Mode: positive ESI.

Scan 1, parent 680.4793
495.266/999 "C30H40O4P+";
439.203/663 "C26H32O4P+";
57.071/524 "C4H9+";
551.328/523 "C34H48O4P+";
383.140/500 "C22H24O4P+";
496.269/381;
74.097/351;
59.050/282 "C3H7O+";
327.078/263;
607.391/255 "C38H56O4P+";
552.331/232;
440.206/225;
71.086/173 "C5H11+";
608.394/143
Best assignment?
Composition C42H67NO4P+; not identified further. Likely class: Organic phosphoric acids and derivatives. (p = 0.96). RT 13.1 min.

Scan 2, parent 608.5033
191.179/999 "C14H23+";
74.097/892;
95.086/271 "C7H11+";
57.071/250 "C4H9+";
608.507/245 "C40H66NO3+ (precursor)";
267.210/228 "C20H27+";
81.070/202 "C6H9+";
109.101/179 "C8H13+";
71.086/161 "C5H11+";
133.101/158;
269.226/158;
192.183/151;
282.279/149 "C18H36NO+";
107.086/141 "C8H11+"
What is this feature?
Composition C40H66NO3+; not identified further. (p = 0.93). RT 12.5 min.

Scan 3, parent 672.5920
74.097/999;
57.071/126 "C4H9+";
89.060/110;
191.180/92 "C14H23+";
129.988/64;
90.977/61;
133.086/55;
95.086/53 "C7H11+";
265.962/48;
81.070/47 "C6H9+";
109.101/42 "C8H13+"
Which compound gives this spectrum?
Composition C43H78NO4+; not identified further. (p = 0.93). RT 12.8 min.

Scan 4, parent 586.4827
508.451/999 "C35H58NO+";
95.086/989 "C7H11+";
81.070/692 "C6H9+";
60.045/639 "C2H6NO+";
109.101/604 "C8H13+";
72.045/513 "C3H6NO+";
191.180/483 "C14H23+";
123.117/463 "C9H15+";
121.101/386;
509.451/383;
149.133/382 "C11H17+";
526.460/380;
135.117/352 "C10H15+";
133.101/334
Identity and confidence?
Ion formula probably C37H64NO4+. (p = 0.59). RT 13.6 min.

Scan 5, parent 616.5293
616.530/999 "C39H70NO4+ (precursor)";
191.179/861 "C14H23+";
95.086/267 "C7H11+";
69.034/247 "C4H5O+";
410.326/184;
74.097/180 "C4H12N+";
135.117/159 "C10H15+";
109.101/156 "C8H13+";
81.070/148 "C6H9+";
98.060/139 "C5H8NO+";
192.183/139;
121.101/126;
279.268/113;
116.071/113 "C5H10NO2+"
What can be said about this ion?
Formula only (level 4): C39H69NO4, [M+H]+. RT 13.1 min.

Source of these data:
Source given for the study: environmental samples
MS platform: Q Exactive HF
Preparation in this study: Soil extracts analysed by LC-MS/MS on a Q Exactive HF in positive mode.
Method: positive mode LC-MS/MS, Q Exactive HF
Setting: forest
Material: forest soil
Study: Tuebingen Forest Soil Meta-Metabolome
MassIVE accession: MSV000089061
